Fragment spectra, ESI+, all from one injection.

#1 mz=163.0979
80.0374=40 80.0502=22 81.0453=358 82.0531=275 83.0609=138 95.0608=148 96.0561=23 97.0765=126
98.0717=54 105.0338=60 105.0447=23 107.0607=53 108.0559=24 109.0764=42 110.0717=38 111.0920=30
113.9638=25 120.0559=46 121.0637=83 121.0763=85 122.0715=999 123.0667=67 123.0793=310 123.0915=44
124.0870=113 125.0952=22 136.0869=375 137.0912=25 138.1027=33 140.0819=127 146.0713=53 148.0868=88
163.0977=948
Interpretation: Ion formula C8H11N4+; adduct and structure open. Estimated probability 1.00. tR 416 s.
Annotated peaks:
163.0977: C8H11N4+ precursor
146.0713: C8H8N3+ loss of NH3
136.0869: C7H10N3+ loss of HCN
124.0870: C6H10N3+ loss of C2HN
122.0715: C6H8N3+ loss of C2H3N
121.0763: C7H9N2+ loss of CH2N2
120.0559: C6H6N3+ loss of C2H5N
109.0764: C6H9N2+ loss of C2H2N2
107.0607: C6H7N2+ loss of C2H4N2
98.0717: C4H8N3+ loss of C4H3N
97.0765: C5H9N2+ loss of C3H2N2
95.0608: C5H7N2+ loss of C3H4N2
83.0609: C4H7N2+ loss of C4H4N2
81.0453: C4H5N2+ loss of C4H6N2

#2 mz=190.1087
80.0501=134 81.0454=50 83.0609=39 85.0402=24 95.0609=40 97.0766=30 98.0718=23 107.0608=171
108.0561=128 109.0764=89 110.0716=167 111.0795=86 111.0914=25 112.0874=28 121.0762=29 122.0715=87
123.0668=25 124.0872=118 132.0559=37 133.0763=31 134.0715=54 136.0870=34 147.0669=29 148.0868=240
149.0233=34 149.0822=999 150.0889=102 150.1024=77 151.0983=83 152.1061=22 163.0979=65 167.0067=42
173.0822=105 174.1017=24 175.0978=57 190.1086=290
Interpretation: Ion formula C9H12N5+; adduct and structure open. Estimated probability 0.97. tR 401 s.
Annotated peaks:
190.1086: C9H12N5+ precursor
173.0822: C9H9N4+ loss of NH3
163.0979: C8H11N4+ loss of HCN
151.0983: C7H11N4+ loss of C2HN
150.1024: C8H12N3+ loss of CN2
149.0822: C7H9N4+ loss of C2H3N
148.0868: C8H10N3+ loss of CH2N2
134.0715: C7H8N3+ loss of C2H4N2
124.0872: C6H10N3+ loss of C3H2N2
122.0715: C6H8N3+ loss of C3H4N2
110.0716: C5H8N3+ loss of C4H4N2
109.0764: C6H9N2+ loss of C3H3N3
108.0561: C5H6N3+ loss of C4H6N2
107.0608: C6H7N2+ loss of C3H5N3
81.0454: C4H5N2+
80.0501: C5H6N+

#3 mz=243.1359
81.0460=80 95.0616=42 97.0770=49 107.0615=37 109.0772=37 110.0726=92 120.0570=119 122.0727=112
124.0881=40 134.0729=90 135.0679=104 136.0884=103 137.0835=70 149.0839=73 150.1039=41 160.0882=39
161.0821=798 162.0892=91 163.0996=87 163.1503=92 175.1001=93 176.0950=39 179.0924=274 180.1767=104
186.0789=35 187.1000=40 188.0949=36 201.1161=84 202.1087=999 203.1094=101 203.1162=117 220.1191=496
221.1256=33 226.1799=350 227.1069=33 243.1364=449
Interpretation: Ion formula C12H15N6+; adduct and structure open. Another ion of the same compound would help confirm this. Estimated probability 0.94. tR 414 s.
Annotated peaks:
243.1364: C12H15N6+ precursor
203.1162: C10H13N5+•
202.1087: C10H12N5+ loss of C2H3N
161.0821: C8H9N4+ loss of C4H6N2
124.0881: C6H10N3+
97.0770: C5H9N2+

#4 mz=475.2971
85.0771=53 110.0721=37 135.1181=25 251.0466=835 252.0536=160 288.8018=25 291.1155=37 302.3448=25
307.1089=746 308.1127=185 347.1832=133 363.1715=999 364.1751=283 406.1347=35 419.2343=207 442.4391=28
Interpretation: Likely formula C28H43O4P ([M+H]+, ion C28H44O4P+). Likely class: Organic phosphoric acids and derivatives. Estimated probability 0.90. tR 402 s.
Annotated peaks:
419.2343: C24H36O4P+ loss of C4H8
363.1715: C20H28O4P+
307.1089: C16H20O4P+
251.0466: C12H12O4P+
Structure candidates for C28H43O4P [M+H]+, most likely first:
bis(2,4-ditert-butylphenyl) hydrogen phosphate, CC(C)(C)c1ccc(OP(=O)(O)Oc2ccc(C(C)(C)C)cc2C(C)(C)C)c(C(C)(C)C)c1: 0.30
bis(2,6-ditert-butylphenyl) hydrogen phosphate, CC(C)(C)c1cccc(C(C)(C)C)c1OP(=O)(O)Oc1c(C(C)(C)C)cccc1C(C)(C)C: 0.07
CC(C)(C)CC(C)(C)c1ccc(OP(=O)(O)Oc2ccc(C(C)(C)CC(C)(C)C)cc2)cc1: 0.04
bis(3,5-ditert-butylphenyl) hydrogen phosphate, CC(C)(C)c1cc(OP(=O)(O)Oc2cc(C(C)(C)C)cc(C(C)(C)C)c2)cc(C(C)(C)C)c1: 0.03
not listed: 0.56

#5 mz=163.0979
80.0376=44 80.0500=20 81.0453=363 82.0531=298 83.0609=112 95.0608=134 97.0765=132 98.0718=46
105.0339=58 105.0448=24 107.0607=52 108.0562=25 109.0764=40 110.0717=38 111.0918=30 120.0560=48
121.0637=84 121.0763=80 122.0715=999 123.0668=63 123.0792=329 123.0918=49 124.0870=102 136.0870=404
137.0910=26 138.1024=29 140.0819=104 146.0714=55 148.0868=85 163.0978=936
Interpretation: Ion formula C8H11N4+; adduct and structure open. Estimated probability 1.00. tR 410 s.
Annotated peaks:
163.0978: C8H11N4+ precursor
146.0714: C8H8N3+ loss of NH3
136.0870: C7H10N3+ loss of HCN
124.0870: C6H10N3+ loss of C2HN
122.0715: C6H8N3+ loss of C2H3N
121.0763: C7H9N2+ loss of CH2N2
120.0560: C6H6N3+ loss of C2H5N
107.0607: C6H7N2+ loss of C2H4N2
98.0718: C4H8N3+ loss of C4H3N
97.0765: C5H9N2+ loss of C3H2N2
95.0608: C5H7N2+ loss of C3H4N2
83.0609: C4H7N2+ loss of C4H4N2
81.0453: C4H5N2+ loss of C4H6N2

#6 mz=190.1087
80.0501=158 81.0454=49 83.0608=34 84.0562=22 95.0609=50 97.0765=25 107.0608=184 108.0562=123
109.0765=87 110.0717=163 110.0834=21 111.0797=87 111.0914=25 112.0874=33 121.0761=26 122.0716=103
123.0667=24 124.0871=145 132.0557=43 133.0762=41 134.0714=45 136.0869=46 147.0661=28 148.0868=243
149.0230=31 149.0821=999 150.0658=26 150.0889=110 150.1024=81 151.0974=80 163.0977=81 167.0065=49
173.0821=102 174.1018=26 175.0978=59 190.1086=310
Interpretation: Ion formula C9H12N5+; adduct and structure open. Estimated probability 0.97. tR 413 s.
Annotated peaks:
190.1086: C9H12N5+ precursor
173.0821: C9H9N4+ loss of NH3
163.0977: C8H11N4+ loss of HCN
151.0974: C7H11N4+ loss of C2HN
150.1024: C8H12N3+ loss of CN2
149.0821: C7H9N4+ loss of C2H3N
148.0868: C8H10N3+ loss of CH2N2
136.0869: C7H10N3+ loss of C2H2N2
134.0714: C7H8N3+ loss of C2H4N2
133.0762: C8H9N2+ loss of CH3N3
132.0557: C7H6N3+ loss of C2H6N2
124.0871: C6H10N3+ loss of C3H2N2
122.0716: C6H8N3+ loss of C3H4N2
110.0717: C5H8N3+ loss of C4H4N2
109.0765: C6H9N2+ loss of C3H3N3
108.0562: C5H6N3+ loss of C4H6N2
107.0608: C6H7N2+ loss of C3H5N3
95.0609: C5H7N2+ loss of C4H5N3
81.0454: C4H5N2+
80.0501: C5H6N+

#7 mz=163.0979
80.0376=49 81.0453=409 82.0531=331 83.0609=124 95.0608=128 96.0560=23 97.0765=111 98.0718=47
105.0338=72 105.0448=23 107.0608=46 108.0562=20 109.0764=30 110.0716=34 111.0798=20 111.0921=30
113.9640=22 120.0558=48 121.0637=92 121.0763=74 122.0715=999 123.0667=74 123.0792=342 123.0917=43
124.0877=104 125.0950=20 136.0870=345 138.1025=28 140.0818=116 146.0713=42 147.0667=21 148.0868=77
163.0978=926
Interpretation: Ion formula C8H11N4+; adduct and structure open. Estimated probability 1.00. tR 404 s.
Annotated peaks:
163.0978: C8H11N4+ precursor
146.0713: C8H8N3+ loss of NH3
136.0870: C7H10N3+ loss of HCN
124.0877: C6H10N3+ loss of C2HN
122.0715: C6H8N3+ loss of C2H3N
121.0763: C7H9N2+ loss of CH2N2
120.0558: C6H6N3+ loss of C2H5N
107.0608: C6H7N2+ loss of C2H4N2
98.0718: C4H8N3+ loss of C4H3N
97.0765: C5H9N2+ loss of C3H2N2
95.0608: C5H7N2+ loss of C3H4N2
83.0609: C4H7N2+ loss of C4H4N2
81.0453: C4H5N2+ loss of C4H6N2

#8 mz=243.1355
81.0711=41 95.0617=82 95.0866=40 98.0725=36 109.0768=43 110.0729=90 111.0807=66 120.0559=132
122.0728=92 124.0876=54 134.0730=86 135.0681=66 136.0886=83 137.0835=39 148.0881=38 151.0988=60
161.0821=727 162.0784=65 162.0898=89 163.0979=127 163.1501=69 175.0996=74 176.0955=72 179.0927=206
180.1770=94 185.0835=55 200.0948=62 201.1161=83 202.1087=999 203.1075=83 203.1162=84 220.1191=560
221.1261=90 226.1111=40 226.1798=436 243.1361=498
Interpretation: Ion formula C12H15N6+; adduct and structure open. Another ion of the same compound would help confirm this. Estimated probability 0.97. tR 402 s.
Annotated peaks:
243.1361: C12H15N6+ precursor
202.1087: C10H12N5+ loss of C2H3N
163.0979: C8H11N4+ loss of C4H4N2
162.0784: C7H8N5+ loss of C5H7N
161.0821: C8H9N4+ loss of C4H6N2
151.0988: C7H11N4+ loss of C5H4N2
124.0876: C6H10N3+
120.0559: C6H6N3+
109.0768: C6H9N2+
95.0866: C7H11+

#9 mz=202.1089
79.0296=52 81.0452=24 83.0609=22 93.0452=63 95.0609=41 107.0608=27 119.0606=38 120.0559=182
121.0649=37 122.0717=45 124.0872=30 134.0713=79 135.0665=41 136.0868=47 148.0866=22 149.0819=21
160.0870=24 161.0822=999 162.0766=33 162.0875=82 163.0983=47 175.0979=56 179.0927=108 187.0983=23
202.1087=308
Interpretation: Ion formula C10H12N5+; adduct and structure open. Estimated probability 0.99. tR 406 s.
Annotated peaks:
202.1087: C10H12N5+ precursor
175.0979: C9H11N4+ loss of HCN
163.0983: C8H11N4+ loss of C2HN
161.0822: C8H9N4+ loss of C2H3N
136.0868: C7H10N3+ loss of C3H2N2
134.0713: C7H8N3+ loss of C3H4N2
122.0717: C6H8N3+ loss of C4H4N2
120.0559: C6H6N3+ loss of C4H6N2
95.0609: C5H7N2+
93.0452: C5H5N2+
79.0296: C4H3N2+

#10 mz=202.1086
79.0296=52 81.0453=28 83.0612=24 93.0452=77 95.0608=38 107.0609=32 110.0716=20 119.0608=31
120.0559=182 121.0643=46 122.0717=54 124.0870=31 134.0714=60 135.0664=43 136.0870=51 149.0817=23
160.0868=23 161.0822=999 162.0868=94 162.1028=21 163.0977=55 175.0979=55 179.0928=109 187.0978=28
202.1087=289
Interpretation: Ion formula C10H12N5+; adduct and structure open. Estimated probability 0.99. tR 412 s.
Annotated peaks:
202.1087: C10H12N5+ precursor
175.0979: C9H11N4+ loss of HCN
163.0977: C8H11N4+ loss of C2HN
161.0822: C8H9N4+ loss of C2H3N
136.0870: C7H10N3+ loss of C3H2N2
134.0714: C7H8N3+ loss of C3H4N2
122.0717: C6H8N3+ loss of C4H4N2
120.0559: C6H6N3+ loss of C4H6N2
93.0452: C5H5N2+
79.0296: C4H3N2+

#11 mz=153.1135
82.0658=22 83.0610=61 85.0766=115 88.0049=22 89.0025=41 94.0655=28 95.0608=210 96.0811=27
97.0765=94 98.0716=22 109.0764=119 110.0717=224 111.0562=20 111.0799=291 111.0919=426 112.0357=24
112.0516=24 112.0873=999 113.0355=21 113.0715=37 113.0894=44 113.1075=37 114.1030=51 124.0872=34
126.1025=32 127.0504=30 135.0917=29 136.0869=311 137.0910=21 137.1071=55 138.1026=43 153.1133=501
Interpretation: Ion formula C7H13N4+; adduct and structure open. Estimated probability 1.00. tR 416 s.
Annotated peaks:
153.1133: C7H13N4+ precursor
136.0869: C7H10N3+ loss of NH3
114.1030: C5H12N3+ loss of C2HN
112.0873: C5H10N3+ loss of C2H3N
111.0919: C6H11N2+ loss of CH2N2
110.0717: C5H8N3+ loss of C2H5N
109.0764: C6H9N2+ loss of CH4N2
97.0765: C5H9N2+ loss of C2H4N2
95.0608: C5H7N2+ loss of C2H6N2
85.0766: C4H9N2+ loss of C3H4N2
83.0610: C4H7N2+ loss of C3H6N2

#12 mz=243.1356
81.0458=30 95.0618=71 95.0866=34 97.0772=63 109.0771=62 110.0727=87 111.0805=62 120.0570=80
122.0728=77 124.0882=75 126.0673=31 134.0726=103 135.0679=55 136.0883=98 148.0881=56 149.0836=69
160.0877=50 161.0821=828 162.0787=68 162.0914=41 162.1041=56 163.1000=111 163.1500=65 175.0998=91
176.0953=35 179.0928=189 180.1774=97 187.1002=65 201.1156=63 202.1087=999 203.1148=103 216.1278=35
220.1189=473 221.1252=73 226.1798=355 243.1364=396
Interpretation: Ion formula C12H15N6+; adduct and structure open. Another ion of the same compound would help confirm this. Estimated probability 0.97. tR 408 s.
Annotated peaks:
243.1364: C12H15N6+ precursor
202.1087: C10H12N5+ loss of C2H3N
162.0787: C7H8N5+ loss of C5H7N
161.0821: C8H9N4+ loss of C4H6N2
160.0877: C9H10N3+ loss of C3H5N3
148.0881: C8H10N3+ loss of C4H5N3
109.0771: C6H9N2+

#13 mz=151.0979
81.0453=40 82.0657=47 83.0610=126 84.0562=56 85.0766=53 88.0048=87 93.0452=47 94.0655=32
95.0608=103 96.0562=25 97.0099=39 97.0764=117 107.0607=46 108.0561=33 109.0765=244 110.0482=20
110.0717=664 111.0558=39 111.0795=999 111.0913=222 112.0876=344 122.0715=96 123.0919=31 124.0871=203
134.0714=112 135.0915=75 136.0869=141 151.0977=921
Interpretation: Ion formula C7H11N4+; adduct and structure open. May be an in-source fragment. Estimated probability 0.99. tR 410 s.
Annotated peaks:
151.0977: C7H11N4+ precursor
134.0714: C7H8N3+ loss of NH3
124.0871: C6H10N3+ loss of HCN
122.0715: C6H8N3+ loss of CH3N
112.0876: C5H10N3+ loss of C2HN
111.0913: C6H11N2+ loss of CN2
110.0717: C5H8N3+ loss of C2H3N
109.0765: C6H9N2+ loss of CH2N2
107.0607: C6H7N2+ loss of CH4N2
97.0764: C5H9N2+ loss of C2H2N2
95.0608: C5H7N2+ loss of C2H4N2
93.0452: C5H5N2+ loss of C2H6N2
85.0766: C4H9N2+ loss of C3H2N2
84.0562: C3H6N3+ loss of C4H5N
83.0610: C4H7N2+ loss of C3H4N2
82.0657: C5H8N+ loss of C2H3N3
81.0453: C4H5N2+ loss of C3H6N2

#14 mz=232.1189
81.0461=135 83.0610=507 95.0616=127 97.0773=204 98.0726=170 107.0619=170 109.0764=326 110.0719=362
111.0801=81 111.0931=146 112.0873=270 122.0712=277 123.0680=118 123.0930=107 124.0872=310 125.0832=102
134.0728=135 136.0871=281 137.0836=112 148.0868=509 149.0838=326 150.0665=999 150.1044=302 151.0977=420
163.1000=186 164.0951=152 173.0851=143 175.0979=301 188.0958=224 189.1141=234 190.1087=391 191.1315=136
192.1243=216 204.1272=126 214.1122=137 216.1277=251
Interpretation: Best ion formula, uncertain: C11H14N5O+. Another ion of the same compound would help confirm this. Estimated probability 0.79. tR 414 s.
Annotated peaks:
190.1087: C9H12N5+ loss of C2H2O
189.1141: C10H13N4+ loss of HNCO
175.0979: C9H11N4+ loss of C2H3NO
164.0951: C9H12N2O+•
151.0977: C7H11N4+ loss of C4H3NO
150.0665: C7H8N3O+ loss of C4H6N2
149.0838: C9H11NO+•
148.0868: C8H10N3+ loss of C3H4N2O
137.0836: C8H11NO+•
136.0871: C7H10N3+ loss of C4H4N2O
125.0832: C5H9N4+
124.0872: C6H10N3+
122.0712: C6H8N3+
112.0873: C5H10N3+
110.0719: C5H8N3+
109.0764: C6H9N2+
83.0610: C4H7N2+

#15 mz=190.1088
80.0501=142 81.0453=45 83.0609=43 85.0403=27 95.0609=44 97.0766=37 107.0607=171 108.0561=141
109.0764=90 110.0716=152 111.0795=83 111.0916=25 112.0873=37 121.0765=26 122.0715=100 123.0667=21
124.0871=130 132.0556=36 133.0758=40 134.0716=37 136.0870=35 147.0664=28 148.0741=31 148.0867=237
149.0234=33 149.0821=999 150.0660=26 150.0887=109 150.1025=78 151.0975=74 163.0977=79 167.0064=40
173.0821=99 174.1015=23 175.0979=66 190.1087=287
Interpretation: Ion formula C9H12N5+; adduct and structure open. Estimated probability 0.97. tR 407 s.
Annotated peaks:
190.1087: C9H12N5+ precursor
173.0821: C9H9N4+ loss of NH3
163.0977: C8H11N4+ loss of HCN
151.0975: C7H11N4+ loss of C2HN
150.1025: C8H12N3+ loss of CN2
149.0821: C7H9N4+ loss of C2H3N
148.0867: C8H10N3+ loss of CH2N2
124.0871: C6H10N3+ loss of C3H2N2
122.0715: C6H8N3+ loss of C3H4N2
110.0716: C5H8N3+ loss of C4H4N2
109.0764: C6H9N2+ loss of C3H3N3
108.0561: C5H6N3+ loss of C4H6N2
107.0607: C6H7N2+ loss of C3H5N3
95.0609: C5H7N2+ loss of C4H5N3
83.0609: C4H7N2+
81.0453: C4H5N2+
80.0501: C5H6N+

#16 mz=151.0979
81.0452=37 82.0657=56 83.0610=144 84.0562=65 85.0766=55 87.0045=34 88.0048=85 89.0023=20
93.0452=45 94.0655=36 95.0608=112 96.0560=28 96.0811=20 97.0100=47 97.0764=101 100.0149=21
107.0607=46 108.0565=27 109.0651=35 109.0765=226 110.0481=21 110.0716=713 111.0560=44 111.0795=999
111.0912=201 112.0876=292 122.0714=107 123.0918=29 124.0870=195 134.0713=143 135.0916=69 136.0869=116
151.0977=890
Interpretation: Ion formula C7H11N4+; adduct and structure open. May be an in-source fragment. Estimated probability 0.99. tR 404 s.
Annotated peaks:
151.0977: C7H11N4+ precursor
134.0713: C7H8N3+ loss of NH3
124.0870: C6H10N3+ loss of HCN
122.0714: C6H8N3+ loss of CH3N
112.0876: C5H10N3+ loss of C2HN
111.0912: C6H11N2+ loss of CN2
110.0716: C5H8N3+ loss of C2H3N
109.0765: C6H9N2+ loss of CH2N2
107.0607: C6H7N2+ loss of CH4N2
97.0764: C5H9N2+ loss of C2H2N2
95.0608: C5H7N2+ loss of C2H4N2
93.0452: C5H5N2+ loss of C2H6N2
85.0766: C4H9N2+ loss of C3H2N2
84.0562: C3H6N3+ loss of C4H5N
83.0610: C4H7N2+ loss of C3H4N2
82.0657: C5H8N+ loss of C2H3N3

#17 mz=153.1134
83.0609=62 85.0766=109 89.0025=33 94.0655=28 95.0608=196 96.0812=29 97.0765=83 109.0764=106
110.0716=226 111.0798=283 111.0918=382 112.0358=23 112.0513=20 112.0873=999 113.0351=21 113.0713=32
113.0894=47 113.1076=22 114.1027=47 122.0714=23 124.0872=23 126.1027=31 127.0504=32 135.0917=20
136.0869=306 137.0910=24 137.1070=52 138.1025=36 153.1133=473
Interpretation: Ion formula C7H13N4+; adduct and structure open. Estimated probability 1.00. tR 404 s.
Annotated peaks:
153.1133: C7H13N4+ precursor
136.0869: C7H10N3+ loss of NH3
114.1027: C5H12N3+ loss of C2HN
112.0873: C5H10N3+ loss of C2H3N
111.0918: C6H11N2+ loss of CH2N2
110.0716: C5H8N3+ loss of C2H5N
109.0764: C6H9N2+ loss of CH4N2
97.0765: C5H9N2+ loss of C2H4N2
95.0608: C5H7N2+ loss of C2H6N2
85.0766: C4H9N2+ loss of C3H4N2
83.0609: C4H7N2+ loss of C3H6N2

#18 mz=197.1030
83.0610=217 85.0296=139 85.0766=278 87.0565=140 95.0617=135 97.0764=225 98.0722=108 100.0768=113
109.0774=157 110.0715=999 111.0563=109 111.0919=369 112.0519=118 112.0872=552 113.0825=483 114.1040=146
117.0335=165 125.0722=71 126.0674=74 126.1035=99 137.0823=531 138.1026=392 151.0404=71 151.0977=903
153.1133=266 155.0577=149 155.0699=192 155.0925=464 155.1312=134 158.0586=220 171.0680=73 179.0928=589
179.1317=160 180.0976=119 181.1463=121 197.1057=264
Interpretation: Likely formula C8H12N4O2 ([M+H]+, ion C8H13N4O2+). Estimated probability 0.84. tR 407 s.
Annotated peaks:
197.1057: C8H13N4O2+ precursor
179.0928: C8H11N4O+ loss of H2O
155.0925: C6H11N4O+ loss of C2H2O
155.0699: C6H9N3O2+•
153.1133: C7H13N4+ loss of CO2
151.0977: C7H11N4+ loss of CH2O2
138.1026: C7H12N3+ loss of CHNO2
137.0823: C6H9N4+ loss of C2H4O2
126.1035: C6H12N3+ loss of C2HNO2
113.0825: C4H9N4+ loss of C4H4O2
112.0872: C5H10N3+ loss of C3H3NO2
111.0919: C6H11N2+ loss of C2H2N2O2
111.0563: C5H7N2O+ loss of C3H6N2O
110.0715: C5H8N3+ loss of C3H5NO2
100.0768: C5H10NO+ loss of C3H3N3O
98.0722: C4H8N3+ loss of C4H5NO2
97.0764: C5H9N2+
85.0766: C4H9N2+
83.0610: C4H7N2+
Structure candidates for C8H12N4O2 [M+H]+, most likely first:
2-acetamido-3-(1H-imidazol-5-yl)propanamide, CC(=O)NC(Cc1cnc[nH]1)C(N)=O: 0.09
N-acetyl-2-amino-3-(1H-imidazol-5-yl)propanamide, CC(=O)NC(=O)C(N)Cc1cnc[nH]1: 0.06
CC(=N)NC(Cc1cnc[nH]1)C(=O)O (in silico): 0.03
not listed: 0.82

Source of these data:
Source given for the study: environmental samples
Instrument: Q Exactive
Study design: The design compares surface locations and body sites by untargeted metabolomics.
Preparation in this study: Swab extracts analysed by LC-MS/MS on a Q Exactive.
Material: car surface swab
Dataset: MS Human habitat Group 3
Keywords: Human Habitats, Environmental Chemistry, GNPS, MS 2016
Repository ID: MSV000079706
